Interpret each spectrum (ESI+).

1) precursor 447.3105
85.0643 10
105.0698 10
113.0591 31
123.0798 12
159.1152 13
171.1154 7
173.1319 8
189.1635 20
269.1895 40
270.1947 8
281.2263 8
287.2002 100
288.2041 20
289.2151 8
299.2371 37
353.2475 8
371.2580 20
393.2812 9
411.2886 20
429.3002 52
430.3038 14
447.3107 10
Assigned ions: 429.3002 C27H41O4+, 287.2002 C19H27O2+. The ion is C27H43O5+. RT 4.2 min.

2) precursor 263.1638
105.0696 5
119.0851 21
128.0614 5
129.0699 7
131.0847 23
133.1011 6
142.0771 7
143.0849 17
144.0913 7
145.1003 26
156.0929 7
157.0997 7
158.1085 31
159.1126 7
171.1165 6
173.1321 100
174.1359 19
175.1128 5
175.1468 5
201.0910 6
Peaks explained: 145.1003 C11H13+, 131.0847 C10H11+. The ion is C16H23O3+. RT 4.1 min.

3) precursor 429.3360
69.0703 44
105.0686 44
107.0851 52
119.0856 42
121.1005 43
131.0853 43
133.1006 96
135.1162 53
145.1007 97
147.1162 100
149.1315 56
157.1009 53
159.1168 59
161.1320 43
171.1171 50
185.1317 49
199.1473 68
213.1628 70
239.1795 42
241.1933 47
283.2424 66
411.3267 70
Fragment formulas: 147.1162 C11H15+, 145.1007 C11H13+. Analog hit: 1beta,3alpha,7alpha-Trihydroxy-5beta-cholan-24-oic Acid | CC(CCC(=O)O)C1CCC2C3C(O)CC4CC(O)CC(O)C4(C)C3CCC12C | [M+H-2H2O]+ | delta +56.0626 | +C4H8. Ion formula C28H45O3+. The scaffold is a hypothesis. RT 6.1 min.

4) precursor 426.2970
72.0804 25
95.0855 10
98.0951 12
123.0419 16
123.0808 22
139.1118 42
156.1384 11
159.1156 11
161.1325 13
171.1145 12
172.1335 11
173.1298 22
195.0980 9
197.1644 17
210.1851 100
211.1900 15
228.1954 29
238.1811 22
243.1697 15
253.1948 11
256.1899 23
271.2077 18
Main product ions: 256.1899 C14H26NO3+, 238.1811 C14H24NO2+, 228.1954 C13H26NO2+, 210.1851 C13H24NO+, 139.1118 C9H15O+, 72.0804 C4H10N+. Likely formula C22H39N3O5 ([M+H]+, ion C22H40N3O5+). RT 4.5 min.
Possible structures for C22H39N3O5 [M+H]+ (probability): Beauveriolide IV, CCCCC(C)C1CC(=O)NC(C(C)C)C(=O)NC(C)C(=O)NC(C(C)C)C(=O)O1, p=0.48; something else, p=0.52

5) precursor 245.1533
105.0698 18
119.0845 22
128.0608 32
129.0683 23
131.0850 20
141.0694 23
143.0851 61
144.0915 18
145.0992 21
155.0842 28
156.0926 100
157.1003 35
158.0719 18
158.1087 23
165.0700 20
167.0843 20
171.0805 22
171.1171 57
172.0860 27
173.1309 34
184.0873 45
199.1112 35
Assigned ions: 171.1171 C13H15+, 143.0851 C11H11+. The ion is C16H21O2+. RT 4.7 min.

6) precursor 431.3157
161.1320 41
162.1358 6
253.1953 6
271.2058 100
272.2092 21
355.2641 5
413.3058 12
Assigned ions: 271.2058 C19H27O+, 161.1320 C12H17+. The ion is C27H43O4+. RT 5.5 min.

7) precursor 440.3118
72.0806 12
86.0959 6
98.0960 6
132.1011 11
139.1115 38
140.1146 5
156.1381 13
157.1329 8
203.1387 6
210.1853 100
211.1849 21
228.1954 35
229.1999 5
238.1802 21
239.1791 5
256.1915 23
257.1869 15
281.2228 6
Assigned ions: 228.1954 C13H26NO2+, 210.1853 C13H24NO+, 139.1115 C9H15O+. Likely formula C23H41N3O5 ([M+H]+, ion C23H42N3O5+). RT 4.7 min.
Possible structures for C23H41N3O5 [M+H]+ (probability): Beauveriolide VI, CCCCC(C)C1CC(=O)NC(C(C)C)C(=O)NC(C)C(=O)NC(CC(C)C)C(=O)O1, p=0.19; Beauveriolide V, CCCCC(C)C1CC(=O)NC(C(C)C)C(=O)NC(C)C(=O)NC(C(C)CC)C(=O)O1, p=0.13; something else, p=0.68

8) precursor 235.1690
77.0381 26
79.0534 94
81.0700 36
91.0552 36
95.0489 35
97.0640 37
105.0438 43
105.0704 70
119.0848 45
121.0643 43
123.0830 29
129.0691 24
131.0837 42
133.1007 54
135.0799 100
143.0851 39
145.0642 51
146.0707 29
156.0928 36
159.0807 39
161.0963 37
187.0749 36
Peaks explained: 135.0799 C9H11O+, 105.0704 C8H9+, 79.0534 C6H7+. The ion is C15H23O2+. RT 4.1 min.

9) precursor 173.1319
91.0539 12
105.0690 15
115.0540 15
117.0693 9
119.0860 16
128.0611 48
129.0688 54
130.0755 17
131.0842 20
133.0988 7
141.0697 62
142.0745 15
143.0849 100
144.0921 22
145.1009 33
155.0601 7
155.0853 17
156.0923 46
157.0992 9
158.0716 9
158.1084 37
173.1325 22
Assigned ions: 145.1009 C11H13+, 143.0849 C11H11+, 129.0688 C10H9+. The ion is C13H17+. RT 4.7 min.

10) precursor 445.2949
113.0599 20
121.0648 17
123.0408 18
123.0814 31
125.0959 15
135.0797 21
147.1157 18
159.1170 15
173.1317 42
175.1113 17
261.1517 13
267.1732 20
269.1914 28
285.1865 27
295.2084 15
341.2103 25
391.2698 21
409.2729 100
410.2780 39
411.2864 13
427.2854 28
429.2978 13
Fragments: 409.2729 C27H37O3+, 269.1914 C19H25O+. The ion is C27H41O5+. RT 4.0 min.

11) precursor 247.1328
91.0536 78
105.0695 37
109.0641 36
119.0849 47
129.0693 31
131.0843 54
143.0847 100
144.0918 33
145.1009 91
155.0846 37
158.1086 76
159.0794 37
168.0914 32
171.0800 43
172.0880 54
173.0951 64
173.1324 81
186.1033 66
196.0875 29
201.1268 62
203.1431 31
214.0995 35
Fragments: 145.1009 C11H13+, 143.0847 C11H11+, 91.0536 C7H7+. The ion is C15H19O3+. RT 4.0 min.

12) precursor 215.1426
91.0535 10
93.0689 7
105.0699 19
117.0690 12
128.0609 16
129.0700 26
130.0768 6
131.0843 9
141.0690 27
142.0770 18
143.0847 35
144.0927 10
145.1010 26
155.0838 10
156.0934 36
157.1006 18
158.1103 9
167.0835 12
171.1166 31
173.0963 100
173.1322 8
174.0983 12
Fragments: 173.0963 C12H13O+, 171.1166 C13H15+, 145.1010 C11H13+, 143.0847 C11H11+, 141.0690 C11H9+, 129.0700 C10H9+. The ion is C15H19O+. RT 4.8 min.

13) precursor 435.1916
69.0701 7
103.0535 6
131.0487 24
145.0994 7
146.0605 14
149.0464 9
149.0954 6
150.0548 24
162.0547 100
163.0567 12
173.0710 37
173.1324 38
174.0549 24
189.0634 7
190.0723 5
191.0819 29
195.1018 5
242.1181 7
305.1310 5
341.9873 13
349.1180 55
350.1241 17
The ion is C25H27N2O5+. RT 4.3 min.

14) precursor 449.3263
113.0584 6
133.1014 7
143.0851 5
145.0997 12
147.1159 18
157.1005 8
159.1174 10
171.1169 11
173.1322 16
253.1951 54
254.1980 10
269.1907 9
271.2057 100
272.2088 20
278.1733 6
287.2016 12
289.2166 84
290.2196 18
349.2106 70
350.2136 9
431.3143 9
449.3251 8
Fragment formulas: 289.2166 C19H29O2+, 271.2057 C19H27O+. Likely formula C27H44O5 ([M+H]+, ion C27H45O5+). RT 4.4 min.

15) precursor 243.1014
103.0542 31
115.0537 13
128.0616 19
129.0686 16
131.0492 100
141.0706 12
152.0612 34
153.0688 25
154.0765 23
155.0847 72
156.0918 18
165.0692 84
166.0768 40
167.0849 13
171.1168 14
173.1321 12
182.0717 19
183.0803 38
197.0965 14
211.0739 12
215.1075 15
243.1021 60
Fragments: 183.0803 C13H11O+, 165.0692 C13H9+, 155.0847 C12H11+, 131.0492 C9H7O+. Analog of Desmethoxyyangonin (COc1cc(C=Cc2ccccc2)oc(=O)c1); mass difference +14.0157, +CH2. Likely C15H14O3, observed as [M+H]+. The scaffold is a hypothesis. RT 4.4 min.

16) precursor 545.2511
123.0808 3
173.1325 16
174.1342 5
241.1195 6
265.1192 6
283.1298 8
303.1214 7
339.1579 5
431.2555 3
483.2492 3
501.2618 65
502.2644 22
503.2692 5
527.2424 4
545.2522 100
Peaks explained: 501.2618 C30H38NaO5+, 283.1298 C16H20NaO3+, 265.1192 C16H18NaO2+, 241.1195 C14H18NaO2+. Likely formula C31H38O7 ([M+Na]+, ion C31H38NaO7+). RT 5.1 min.
Possible structures for C31H38O7 [M+Na]+ (probability): Calbistrin E, CC(C=CC=C(C)C(O)C(C)C(=O)OC1CC(C)C=C2C=CC3(C)OC=CC(=O)C3(C)C21)=CC=CC(=O)O, p=0.45; something else, p=0.55

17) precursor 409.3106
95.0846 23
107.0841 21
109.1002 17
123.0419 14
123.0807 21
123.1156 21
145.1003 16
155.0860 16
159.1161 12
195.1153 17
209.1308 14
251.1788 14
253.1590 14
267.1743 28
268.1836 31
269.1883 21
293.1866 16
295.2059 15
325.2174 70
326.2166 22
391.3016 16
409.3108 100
Fragment formulas: 325.2174 C22H29O2+, 267.1743 C19H23O+, 95.0846 C7H11+. Best ion formula, uncertain: C28H41O2+. Likely class: Steroids and steroid derivatives. RT 6.4 min.

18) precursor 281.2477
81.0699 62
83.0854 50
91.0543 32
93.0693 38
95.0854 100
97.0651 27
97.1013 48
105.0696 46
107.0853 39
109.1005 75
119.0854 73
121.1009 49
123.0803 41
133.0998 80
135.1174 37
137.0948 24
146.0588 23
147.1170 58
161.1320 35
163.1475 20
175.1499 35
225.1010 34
Main product ions: 133.0998 C10H13+, 95.0854 C7H11+. The ion is C18H33O2+. RT 6.0 min.

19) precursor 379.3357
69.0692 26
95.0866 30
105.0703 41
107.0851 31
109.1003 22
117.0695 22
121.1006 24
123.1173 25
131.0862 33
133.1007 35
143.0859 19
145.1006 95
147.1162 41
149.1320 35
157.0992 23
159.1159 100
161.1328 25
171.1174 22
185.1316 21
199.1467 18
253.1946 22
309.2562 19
Peaks explained: 159.1159 C12H15+, 145.1006 C11H13+. The ion is C28H43+. Likely class: Steroids and steroid derivatives. RT 5.6 min.

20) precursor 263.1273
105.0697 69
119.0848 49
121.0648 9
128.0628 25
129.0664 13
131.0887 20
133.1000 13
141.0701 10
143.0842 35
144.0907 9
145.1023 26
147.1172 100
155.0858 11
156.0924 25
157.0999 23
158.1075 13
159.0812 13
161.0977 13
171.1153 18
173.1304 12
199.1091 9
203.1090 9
Likely formula C15H18O4 ([M+H]+, ion C15H19O4+). RT 4.4 min.

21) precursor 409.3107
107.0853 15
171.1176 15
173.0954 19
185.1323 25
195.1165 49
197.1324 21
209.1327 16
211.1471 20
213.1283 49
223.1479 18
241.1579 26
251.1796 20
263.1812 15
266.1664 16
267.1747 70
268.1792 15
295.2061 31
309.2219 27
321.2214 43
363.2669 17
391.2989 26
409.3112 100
Fragments: 267.1747 C19H23O+, 213.1283 C15H17O+. The ion is C28H41O2+. RT 5.8 min.

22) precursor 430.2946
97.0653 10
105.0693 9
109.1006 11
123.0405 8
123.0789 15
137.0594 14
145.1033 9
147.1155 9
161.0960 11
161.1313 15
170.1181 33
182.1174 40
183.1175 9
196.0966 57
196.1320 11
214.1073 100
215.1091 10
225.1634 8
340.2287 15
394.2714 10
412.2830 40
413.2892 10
Peaks explained: 214.1073 C10H16NO4+, 196.0966 C10H14NO3+, 182.1174 C10H16NO2+. Level 3: C26H39NO4 | [M+H]+ | CCC(C)c1c(O)c(C(=O)C2C3C(C)CC(C)CC3C=CC2C2(C)OC2C)c(O)n1C or isomer. RT 6.2 min.

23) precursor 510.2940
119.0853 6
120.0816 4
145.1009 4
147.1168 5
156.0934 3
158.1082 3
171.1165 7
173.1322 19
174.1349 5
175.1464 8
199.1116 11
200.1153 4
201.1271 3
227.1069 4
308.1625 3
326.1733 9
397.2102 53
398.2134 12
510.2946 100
Likely formula C27H41N3O5 ([M+Na]+, ion C27H41N3NaO5+). This ion alone may not settle the call. RT 4.9 min.

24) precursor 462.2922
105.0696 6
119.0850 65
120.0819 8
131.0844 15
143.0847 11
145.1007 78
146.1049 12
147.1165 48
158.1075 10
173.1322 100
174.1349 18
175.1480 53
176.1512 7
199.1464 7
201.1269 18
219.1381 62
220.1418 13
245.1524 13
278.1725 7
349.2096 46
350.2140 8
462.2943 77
Likely formula C23H41N3O5 ([M+Na]+, ion C23H41N3NaO5+). This ion alone may not settle the call. RT 4.7 min.

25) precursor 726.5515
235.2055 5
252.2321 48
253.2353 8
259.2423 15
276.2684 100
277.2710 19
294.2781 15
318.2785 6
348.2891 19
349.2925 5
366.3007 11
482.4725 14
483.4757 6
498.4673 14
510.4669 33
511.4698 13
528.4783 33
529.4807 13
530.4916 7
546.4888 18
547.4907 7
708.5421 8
Fragment formulas: 276.2684 C19H34N+, 252.2321 C16H30NO+. Lipid HexCer 35:3;O3 (C41H75NO9, [M+H]+); chains and positions are not fixed. RT 7.0 min.

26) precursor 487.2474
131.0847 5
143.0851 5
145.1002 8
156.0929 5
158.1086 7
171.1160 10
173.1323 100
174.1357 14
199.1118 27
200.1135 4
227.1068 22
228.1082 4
Not annotated. RT 4.7 min.

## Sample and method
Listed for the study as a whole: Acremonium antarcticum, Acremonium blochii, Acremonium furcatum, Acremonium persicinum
MS platform: impact HD
Preparation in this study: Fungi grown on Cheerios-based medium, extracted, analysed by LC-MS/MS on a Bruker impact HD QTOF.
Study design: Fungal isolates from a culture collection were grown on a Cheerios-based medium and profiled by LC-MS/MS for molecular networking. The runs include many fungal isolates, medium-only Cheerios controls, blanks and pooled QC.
Medium: Cheerios-based medium
Method: LC-MS/MS, Bruker impact HD
Study: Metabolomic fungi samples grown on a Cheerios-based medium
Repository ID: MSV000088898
